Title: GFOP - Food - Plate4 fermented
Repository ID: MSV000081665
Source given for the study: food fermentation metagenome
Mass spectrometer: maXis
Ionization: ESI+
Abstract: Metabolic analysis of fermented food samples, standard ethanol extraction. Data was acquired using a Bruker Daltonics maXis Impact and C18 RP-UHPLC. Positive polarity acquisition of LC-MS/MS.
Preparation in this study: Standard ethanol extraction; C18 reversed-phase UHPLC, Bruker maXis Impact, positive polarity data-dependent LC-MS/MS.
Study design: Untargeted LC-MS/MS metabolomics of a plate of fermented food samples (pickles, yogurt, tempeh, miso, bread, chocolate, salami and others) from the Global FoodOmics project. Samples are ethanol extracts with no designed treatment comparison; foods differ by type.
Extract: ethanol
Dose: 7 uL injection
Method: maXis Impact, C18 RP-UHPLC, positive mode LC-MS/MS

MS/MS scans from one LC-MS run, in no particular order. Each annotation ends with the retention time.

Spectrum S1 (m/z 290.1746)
strong (>30%): 137.0592 [C8H9O2+]
medium (5-30%): 122.0359 138.0621 138.0908 [C8H12NO+] 290.1750 [precursor]
weak (<5%): 112.0753 152.1063 153.1139 154.1204
Result: Composition C17H24NO3+; not identified further. Class: Phenols. RT 5.17 min.

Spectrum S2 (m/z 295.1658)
strong (>30%): 136.0746 [C8H10NO+]
medium (5-30%): 91.0543 [C7H7+] 118.0597 119.0483 [C8H7O+] 137.0759
weak (<5%): 167.0233
Result: H-Tyr-Leu-OH, CC(C)CC(NC(=O)C(N)Cc1ccc(O)cc1)C(=O)O or a close isomer (C15H22N2O4, [M+H]+). RT 2.17 min.
Possible structures for C15H22N2O4 [M+H]+ (probability): H-Tyr-Leu-OH, CC(C)CC(NC(=O)C(N)Cc1ccc(O)cc1)C(=O)O 0.41; H-Tyr-Ile-OH, CCC(C)C(NC(=O)C(N)Cc1ccc(O)cc1)C(=O)O 0.09; not listed 0.50

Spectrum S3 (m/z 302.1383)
strong (>30%): 112.0751 [C6H10NO+ (*C(=O)N1CCCCC1)] 199.0395
medium (5-30%): 69.0695 113.0796 131.0475 161.0588 [C10H9O2+] 189.0555 200.0450 201.0534 [C12H9O3+] 284.1271 [C17H18NO3+ (H2O lost)]
Result: [M+H]+ of C17H19NO4; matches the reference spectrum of O=C(C1OC1C=Cc1ccc2c(c1)OCO2)N1CCCCC1. Belongs to Benzodioxoles. RT 4.76 min.

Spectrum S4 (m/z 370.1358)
strong (>30%): 152.0560 [C5H6N5O+] 178.0713 206.0654 [C7H12NO6+] 238.0923 [C9H12N5O3+]
medium (5-30%): 136.0747 [C8H10NO+] 163.0373 179.0743 188.0570 [C8H6N5O+] 220.0843 239.0967
Result: C14H20N5O7+; most likely C14H19N5O7 as [M+H]+. No structure assigned. RT 0.79 min.
Possible structures for C14H19N5O7 [M+H]+ (probability): N2-(1-Methoxycarbonylethyl)guanosine, COC(=O)C(C)Nc1nc2c(ncn2C2OC(CO)C(O)C2O)c(=O)[nH]1 0.16; not listed 0.84

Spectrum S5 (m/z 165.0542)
strong (>30%): 121.0288 [C7H5O2+ (C2H4O lost)]
medium (5-30%): 111.0422 122.0314 165.0546 [precursor]
weak (<5%): 65.0394 120.0811
Result: Composition C9H9O3+; not identified further. RT 0.67 min.

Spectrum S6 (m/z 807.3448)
strong (>30%): 337.1186 490.1970 491.2027 613.2636 614.2671 775.3195
medium (5-30%): 460.1852 [C26H26N3O5+] 522.2245 [C33H32NO5+] 652.2490 653.2579 [C35H41O12+]
Result: C41H51N4O13+; most likely C41H50N4O13 as [M+H]+. No structure assigned. Class: Tetrapyrroles and derivatives. RT 4.63 min.
Possible structures for C41H50N4O13 [M+H]+ (probability): C=CC1=C(C)C(Cc2[nH]c(C3c4[nH]c(Cc5[nH]c(C=O)c(C)c5CCOC5OC(CO)C(O)C(O)C5O)c(C)c4C(=O)C3C(=O)OC)c(CCC(=O)O)c2C)NC1=O 0.48; not listed 0.52

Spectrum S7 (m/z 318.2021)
strong (>30%): 159.1127 [C7H15N2O2+]
medium (5-30%): 72.0812 [C4H10N+] 86.0962 [C5H12N+] 102.0901 [C5H12NO+] 114.0895 123.1217 160.1163
weak (<5%): 60.0457 87.0553 [C3H7N2O+] 132.1049
Result: C14H28N3O5+; most likely C14H27N3O5 as [M+H]+. No structure assigned. Class: Carboxylic acids and derivatives. RT 2.64 min.
Possible structures for C14H27N3O5 [M+H]+ (probability): Ser-Val-Leu, CC(C)CC(NC(=O)C(NC(=O)C(N)CO)C(C)C)C(=O)O 0.14; Ser-Val-Ile, CCC(C)C(NC(=O)C(NC(=O)C(N)CO)C(C)C)C(=O)O 0.07; not listed 0.79

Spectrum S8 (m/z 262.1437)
strong (>30%): 145.0279 [C9H5O2+] 177.0541 [C10H9O3+ (C5H11N lost)]
medium (5-30%): 117.0335 [C8H5O+] 146.0322 149.0599 [C9H9O2+] 178.0584 262.1434 [precursor]
weak (<5%): 112.0750 134.0351 163.0373
Result: Composition C15H20NO3+; not identified further. Class: Cinnamic acids and derivatives. RT 4.82 min.

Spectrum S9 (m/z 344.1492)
strong (>30%): 145.0281 [C9H5O2+] 177.0542 [C10H9O3+]
medium (5-30%): 117.0326 [C8H5O+] 119.0475 146.0308 149.0596 [C9H9O2+] 151.0757 [C9H11O2+] 178.0576 342.1287
weak (<5%): 91.0534
Result: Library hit: n-feruloyl-3-methoxytyramine; C19H21NO5; [M+H]+; COc1cc(C=CC(O)=NCCc2ccc(O)c(OC)c2)ccc1O. Belongs to Cinnamic acids and derivatives. RT 4.52 min.

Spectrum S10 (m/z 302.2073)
strong (>30%): 72.0806 [C4H10N+] 143.1175 [C7H15N2O+]
medium (5-30%): 84.0415 129.1002 132.1032 144.1225 171.1121 [C8H15N2O2+]
Result: C14H28N3O4+; most likely C14H27N3O4 as [M+H]+. No structure assigned. RT 2.74 min.
Possible structures for C14H27N3O4 [M+H]+ (probability): Ala-Val-Ile, CCC(C)C(NC(=O)C(NC(=O)C(C)N)C(C)C)C(=O)O 0.17; Ala-Val-Leu, CC(C)CC(NC(=O)C(NC(=O)C(C)N)C(C)C)C(=O)O 0.12; not listed 0.71

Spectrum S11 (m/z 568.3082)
strong (>30%): 156.0766 [C6H10N3O2+] 269.1613 [C14H23NO4+•] 272.1596 [C12H22N3O4+] 300.1540 [C13H22N3O5+] 568.3078 [precursor]
medium (5-30%): 86.0964 [C5H12N+] 110.0705 [C5H8N3+] 143.1158 230.1398 [C12H16N5+] 251.1503 [C12H19N4O2+]
Result: C25H42N7O8+; most likely C25H41N7O8 as [M+H]+. No structure assigned. Class: Polypeptides. RT 3.38 min.

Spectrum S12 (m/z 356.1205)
strong (>30%): 178.0721 [C7H8N5O+] 224.0776 [C8H10N5O3+]
medium (5-30%): 152.0569 [C5H6N5O+] 179.0747 206.0668 [C8H8N5O2+] 225.0816
weak (<5%): 136.0759 188.0569
Result: C13H18N5O7+; most likely C13H17N5O7 as [M+H]+. No structure assigned. Class: Purine nucleosides. RT 0.47 min.
Possible structures for C13H17N5O7 [M+H]+ (probability): CC(Nc1nc(O)c2ncn(C3OC(CO)C(O)C3O)c2n1)C(=O)O 0.24; O=C(O)CCNc1nc2c(ncn2C2OC(CO)C(O)C2O)c(=O)[nH]1 0.04; CC(=O)C(O)Nc1nc2c(ncn2C2OC(CO)C(O)C2O)c(=O)[nH]1 (in silico) 0.04; not listed 0.68

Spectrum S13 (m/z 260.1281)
strong (>30%): 145.0280 [C9H5O2+] 175.0387 [C10H7O3+ (*C(=O)C=Cc1ccc2c(c1)OCO2)]
medium (5-30%): 117.0329 [C8H5O+] 147.0433 [C9H7O2+ coumaroyl acylium] 163.0383 [C9H7O3+ caffeoyl acylium] 176.0416 260.1287 [precursor]
weak (<5%): 89.0396 112.0758 [C6H10NO+ (*C(=O)N1CCCCC1)] 135.0441 [C8H7O2+]
Result: Level 2: Ilepcimide | C15H17NO3 | [M+H]+ | O=C(C=Cc1ccc2c(c1)OCO2)N1CCCCC1. (Phenylpropanoids and polyketides > Cinnamic acids and derivatives). RT 5.53 min.

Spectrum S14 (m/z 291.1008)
strong (>30%): 84.0443 [C4H6NO+] 145.0311 [C6H9O2S+ (*C(CSCC=C)C(=O)O)]
medium (5-30%): 73.0112 [C3H5S+] 130.0494 [C5H8NO3+ (*C(=O)CCC(N)C(=O)O)] 146.0344
weak (<5%): 85.0471 102.0540 147.0278 162.0572 [C6H12NO2S+ (*NC(CSCC=C)C(=O)O)]
Result: Glutamyl-S-allylcysteine, C11H18N2O5S, [M+H]+, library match (level 2). SMILES OC(=O)C(N)CCC(=O)NC(CSCC=C)C(=O)O Regioisomers cannot be ruled out by MS2. (Carboxylic acids and derivatives). RT 0.81 min.

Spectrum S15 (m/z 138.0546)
strong (>30%): 94.0647 [C6H8N+ (CO2 lost)] 138.0546 [precursor]
medium (5-30%): 78.0338 [C5H4N+ (C2H4O2 lost)] 79.0416 [C5H5N+•] 92.0495 [C6H6N+ (CH2O2 lost)] 93.0563 [C6H7N+•] 96.0444 [C5H6NO+ (C2H2O lost)] 110.0601 [C6H8NO+ (CO lost)]
weak (<5%): 65.0398 136.0406
Result: Composition C7H8NO2+; not identified further. Class: Pyridines and derivatives. RT 0.31 min.

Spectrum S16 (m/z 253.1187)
strong (>30%): 107.0485 [C7H7O+]
medium (5-30%): 84.0444 [C4H6NO+] 110.0705 120.0804 [C8H10N+] 130.0491 [C5H8NO3+] 195.1115 [C10H15N2O2+ (C2H2O2 lost)]
weak (<5%): 108.0516 135.0692 136.0742 197.1268
Result: C12H17N2O4+; most likely C12H16N2O4 as [M+H]+. No structure assigned. Class: Carboxylic acids and derivatives. RT 0.46 min.
Possible structures for C12H16N2O4 [M+H]+ (probability): NC(CCC(=O)NCc1ccc(O)cc1)C(=O)O 0.10; NC(=O)CCC(NCc1ccc(O)cc1)C(=O)O 0.04; not listed 0.86

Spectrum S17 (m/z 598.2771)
strong (>30%): 436.2218 [C25H30N3O4+] 598.2766 [precursor]
medium (5-30%): 172.1442 [C8H18N3O+] 265.0863 291.0671 348.1232 [C21H18NO4+] 419.1974 437.2240 581.2500 [C31H37N2O9+ (NH3 lost)]
weak (<5%): 349.1260
Result: C31H40N3O9+; most likely C31H39N3O9 as [M+H]+. No structure assigned. Class: Organooxygen compounds. RT 2.83 min.
Possible structures for C31H39N3O9 [M+H]+ (probability): O=C1C=Cc2ccc(OC3OC(CO)C(O)C(O)C3O)c(c2)Oc2ccc(cc2)C=CC(=O)NCCCNCCCCN1 0.46; O=C1C=Cc2ccc(cc2)Oc2cc(ccc2OC2OC(CO)C(O)C(O)C2O)C=CC(=O)NCCCNCCCCN1 (in silico) 0.06; not listed 0.48

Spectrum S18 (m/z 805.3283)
strong (>30%): 458.1720 611.2499 612.2543 643.2757 [C35H39N4O8+] 773.3021 [C40H45N4O12+ (CH4O lost)]
medium (5-30%): 204.0654 [C11H10NO3+] 325.1194 [C21H15N3O+•] 357.1432 [C19H21N2O5+] 774.3049 805.3267 [precursor]
Result: Formula C41H48N4O13, ion [M+H]+. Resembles Ep-PxB-5 (C=CC1=C(C)C(=Cc2[nH]c(C3c4[nH]c(Cc5[nH]c(C=O)c(C)c5CCOC5OC(CO)C(O)C(O)C5O)c(C)c4C(=O)C3C(=O)OC)c(CCC(=O)O)c2C)NC1=O) but not peak for peak; possibly an isomer. RT 5.01 min.

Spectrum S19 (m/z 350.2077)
strong (>30%): 120.0805 [C8H10N+]
medium (5-30%): 121.0845 132.1020 [C6H14NO2+] 191.1178 [C11H15N2O+] 203.1374 [C9H19N2O3+] 294.2433 312.2522 330.2627 348.2742
weak (<5%): 109.1005 [C8H13+]
Result: C18H28N3O4+; most likely C18H27N3O4 as [M+H]+. No structure assigned. RT 3.90 min.
Possible structures for C18H27N3O4 [M+H]+ (probability): Phe-Ala-Ile, CCC(C)C(NC(=O)C(C)NC(=O)C(N)Cc1ccccc1)C(=O)O 0.28; Ala-Phe-Leu, CC(C)CC(NC(=O)C(Cc1ccccc1)NC(=O)C(C)N)C(=O)O 0.09; Ala-Phe-Ile, CCC(C)C(NC(=O)C(Cc1ccccc1)NC(=O)C(C)N)C(=O)O 0.06; Phe-Leu-Ala, CC(C)CC(NC(=O)C(N)Cc1ccccc1)C(=O)NC(C)C(=O)O 0.05; Phe-Ile-Ala, CCC(C)C(NC(=O)C(N)Cc1ccccc1)C(=O)NC(C)C(=O)O 0.05; not listed 0.47

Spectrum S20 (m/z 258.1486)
strong (>30%): 173.0593 [C11H9O2+ (C5H11N lost)]
medium (5-30%): 107.0486 [C7H7O+] 117.0691 [C9H9+] 131.0479 [C9H7O+] 145.0643 [C10H9O+] 151.0990 152.1058 [C9H14NO+] 155.0596 174.0640 258.1486 [precursor]
Result: Composition C16H20NO2+; not identified further. RT 5.23 min.

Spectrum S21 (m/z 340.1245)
strong (>30%): 162.0773 [C7H8N5+] 208.0829 [C8H10N5O2+]
medium (5-30%): 147.0430 [C9H7O2+] 209.0866
weak (<5%): 84.0790 120.0784 129.1027 157.0913 163.0781 340.1240 [precursor]
Result: C13H18N5O6+; most likely C13H17N5O6 as [M+H]+. No structure assigned. RT 1.19 min.
Possible structures for C13H17N5O6 [M+H]+ (probability): CC(Nc1ncnc2c1ncn2C1OC(CO)C(O)C1O)C(=O)O (in silico) 0.19; not listed 0.81

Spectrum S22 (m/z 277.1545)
strong (>30%): 132.0437 [C8H6NO+] 146.0594 [C9H8NO+] 190.0859 [C11H12NO2+ (C4H9NO lost)] 218.0809 [C12H12NO3+ (C3H9N lost)]
medium (5-30%): 133.0468 147.0629 191.0885 219.0839 277.1544 [precursor]
weak (<5%): 87.0433
Result: Best ion formula, uncertain: C15H21N2O3+. RT 1.35 min.
Possible structures for C15H21N2O3 [M]+ (probability): C[N+](C)(C)CCOC(=O)CC1C(=O)Nc2ccccc21 (in silico) 0.13; not listed 0.87

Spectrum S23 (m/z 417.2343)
strong (>30%): 143.1169 [C7H15N2O+] 171.1109 247.1275 [C10H19N2O5+]
medium (5-30%): 72.0807 [C4H10N+] 129.1041 130.0509 148.0602 [C5H10NO4+] 149.0647 171.1467 248.1281
Result: C18H33N4O7+; most likely C18H32N4O7 as [M+H]+. No structure assigned. Class: Polypeptides. RT 0.81 min.

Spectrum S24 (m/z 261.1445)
strong (>30%): 84.0442 [C4H6NO+] 86.0962 [C5H12N+] 142.0493 [C6H8NO3+] 198.1125 [C10H16NO3+ (CH5NO2 lost)]
medium (5-30%): 114.0553 [C5H8NO2+] 130.0495 [C5H8NO3+] 132.1014 [C6H14NO2+] 152.1068 [C9H14NO+] 169.0849 [C9H13O3+ (C2H8N2O2 lost)] 244.1180 [C11H18NO5+ (NH3 lost)]
Result: gamma-Glutamylleucine, CC(C)CC(NC(=O)CCC(N)C(=O)O)C(=O)O or a close isomer (C11H20N2O5, [M+H]+). RT 1.13 min.
Possible structures for C11H20N2O5 [M+H]+ (probability): gamma-Glutamylleucine, CC(C)CC(NC(=O)CCC(N)C(=O)O)C(=O)O 0.48; gamma-Glu-Ile, CCC(C)C(NC(=O)CCC(N)C(=O)O)C(=O)O 0.05; CC(C)CC(NC(CCC(N)=O)C(=O)O)C(=O)O 0.04; Glu-Leu, CC(C)CC(NC(=O)C(N)CCC(=O)O)C(=O)O 0.03; not listed 0.40

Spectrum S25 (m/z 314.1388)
strong (>30%): 121.0643 [C8H9O+ (*CCc1ccc(O)cc1)] 145.0279 [C9H5O2+] 177.0543 [C10H9O3+ feruloyl acylium]
medium (5-30%): 93.0695 [C7H9+] 103.0537 [C8H7+] 117.0333 [C8H5O+] 122.0671 146.0309 149.0591 [C9H9O2+ (*C=Cc1ccc(O)c(OC)c1)] 178.0577
Result: [M+H]+ of feruloyltyramine (C18H19NO4); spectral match. COc1cc(C=CC(=O)NCCc2ccc(O)cc2)ccc1O. RT 4.43 min.

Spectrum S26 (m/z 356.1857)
strong (>30%): 356.1857 [precursor]
medium (5-30%): 120.0807 [C8H10N+] 129.1029 226.0995 257.1154 [C16H17O3+ (C5H9NO lost)] 280.1093 [C18H16O3+•] 284.1040 [C17H16O4+•] 285.1124 [C17H17O4+ (C4H9N lost)] 296.1040 [C18H16O4+•] 311.1273 [C19H19O4+ (C2H7N lost)]
Result: Composition C21H26NO4+; not identified further. RT 3.37 min.

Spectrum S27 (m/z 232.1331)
strong (>30%): 119.0471 147.0431 [C9H7O2+ (C5H11N lost)]
medium (5-30%): 91.0536 [C7H7+] 142.0789 232.1339 [precursor]
weak (<5%): 148.0493
Result: Composition C14H18NO2+; not identified further. Class: Cinnamic acids and derivatives. RT 4.83 min.

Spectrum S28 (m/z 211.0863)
strong (>30%): 169.0757 [C11H9N2+ (C2H2O lost)] 193.0755 [C13H9N2+ (H2O lost)] 211.0862 [precursor]
medium (5-30%): 140.0490 167.0603 [C11H7N2+ (C2H4O lost)] 168.0689 170.0785 185.0706 [C11H9N2O+ (C2H2 lost)] 192.0686 194.0784
Result: Neutral formula C13H10N2O ([M+H]+); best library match 1-acetyl beta carboline, SMILES CC(=O)c1nccc2c1[nH]c1ccccc12. RT 5.31 min.

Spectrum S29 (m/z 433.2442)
strong (>30%): 120.0805 [C8H10N+] 217.1329 [C13H17N2O+] 233.1655 245.1286 [C14H17N2O2+]
medium (5-30%): 70.0656 [C4H8N+] 86.0960 [C5H12N+] 218.1375 291.0656 348.1226 419.1952
Result: C22H33N4O5+; most likely C22H32N4O5 as [M+H]+. No structure assigned. RT 3.57 min.
Possible structures for C22H32N4O5 [M+H]+ (probability): CC(C)CC(NC(=O)C(Cc1ccccc1)NC(=O)C1CCCN1)C(=O)NCC(=O)O (in silico) 0.10; CCC(C)C(NC(=O)C(Cc1ccccc1)NC(=O)C1CCCN1)C(=O)NCC(=O)O (in silico) 0.06; not listed 0.84

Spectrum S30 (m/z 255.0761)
strong (>30%): 181.0762 [C12H9N2+ (C2H2O3 lost)] 209.0705 [C13H9N2O+ (CH2O2 lost)] 227.0809 [C13H11N2O2+ (CO lost)]
medium (5-30%): 154.0649 [C11H8N+] 182.0796 210.0751 228.0827
weak (<5%): 155.0616
Result: Composition C14H11N2O3+; not identified further. RT 5.07 min.

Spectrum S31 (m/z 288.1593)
strong (>30%): 137.0590 [C8H9O2+] 203.0701 [C12H11O3+ (C5H11N lost)]
medium (5-30%): 115.0534 [C9H7+] 143.0484 [C10H7O+] 160.0511 171.0439 [C11H7O2+] 175.0752 [C11H11O2+] 188.0460 204.0740 288.1594 [precursor]
Result: Composition C17H22NO3+; not identified further. Class: Phenols. RT 5.31 min.
